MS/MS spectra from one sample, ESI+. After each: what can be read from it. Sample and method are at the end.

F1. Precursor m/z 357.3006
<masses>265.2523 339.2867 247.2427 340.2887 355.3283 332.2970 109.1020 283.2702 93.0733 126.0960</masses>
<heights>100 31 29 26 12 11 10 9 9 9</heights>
<ann>"C18H33O+ (C3H8O3 lost)" "C21H39O3+ (H2O lost)" "C18H31+ (C3H10O4 lost)" "" "" "" "C8H13+" "" "" ""</ann>
Likely formula C21H40O4 ([M+H]+, ion C21H41O4+). Confidence 0.93. Observed at 7.2 min.

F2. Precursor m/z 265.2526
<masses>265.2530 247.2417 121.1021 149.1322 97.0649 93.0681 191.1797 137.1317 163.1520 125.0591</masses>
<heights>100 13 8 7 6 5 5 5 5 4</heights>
<ann>"C18H33O+ precursor" "C18H31+ (H2O lost)" "C9H13+ (C9H20O lost)" "C11H17+ (C7H16O lost)" "C6H9O+ (C12H24 lost)" "" "C14H23+ (C4H10O lost)" "C10H17+ (C8H16O lost)" "" ""</ann>
Composition C18H33O+; not identified further. Confidence 1.00. Observed at 7.6 min.

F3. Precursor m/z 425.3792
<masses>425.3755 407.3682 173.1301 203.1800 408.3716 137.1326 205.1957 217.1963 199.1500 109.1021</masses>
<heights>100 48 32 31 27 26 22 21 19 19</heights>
<ann>"C30H49O+ precursor" "C30H47+ (H2O lost)" "" "C15H23+" "C30H48+•" "C10H17+" "C15H25+" "C16H25+" "" "C8H13+"</ann>
Composition C30H49O+; not identified further. Confidence 1.00. Observed at 7.3 min.
Structure candidates, most likely first: Protopanaxadiol, CC(C)=CCCC(C)(O)C1CCC2(C)C1C(O)CC1C3(C)CCC(O)C(C)(C)C3CCC12C as [M+H-2H2O]+, p=24%; Glutinone, CC1(C)CCC2(C)CCC3(C)C4CC=C5C(CCC(=O)C5(C)C)C4(C)CCC3(C)C2C1 as [M+H]+, p=9%; CC1=CCCC2C1(C)CCC1C2(C=O)CCC2(C)C3CCC(C(C)C)C3(C)CCC12C as [M+H]+, p=6%; not listed, p=61%

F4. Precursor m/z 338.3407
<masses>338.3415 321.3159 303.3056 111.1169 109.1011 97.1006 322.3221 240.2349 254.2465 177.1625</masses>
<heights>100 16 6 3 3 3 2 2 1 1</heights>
<ann>"C22H44NO+ precursor" "C22H41O+ (NH3 lost)" "C22H39+ (H2O + NH3 lost)" "C8H15+" "C8H13+" "C7H13+" "" "" "C16H32NO+ (C6H12 lost)" "C13H21+ (C9H23NO lost)"</ann>
Composition C22H44NO+; not identified further. Likely class: Fatty Acyls. Confidence 1.00. Observed at 8.3 min.

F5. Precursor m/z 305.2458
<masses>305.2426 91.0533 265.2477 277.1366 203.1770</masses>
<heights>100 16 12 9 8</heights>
<ann>"C18H34NaO2+ precursor" "C7H7+" "" "" ""</ann>
Composition C18H34NaO2+; not identified further. Another ion of the same compound would help confirm this. Confidence 0.95. Observed at 7.6 min.

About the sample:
Organism: Homo sapiens
Instrument: maXis
Study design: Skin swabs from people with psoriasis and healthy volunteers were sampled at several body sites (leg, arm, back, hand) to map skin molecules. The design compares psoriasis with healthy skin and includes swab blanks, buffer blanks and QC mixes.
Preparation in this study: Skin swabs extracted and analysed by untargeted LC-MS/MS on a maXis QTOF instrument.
Clinical group: healthy
Material: skin swab
Study: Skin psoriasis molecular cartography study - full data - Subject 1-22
Keywords: Skin, Psoriasis
MassIVE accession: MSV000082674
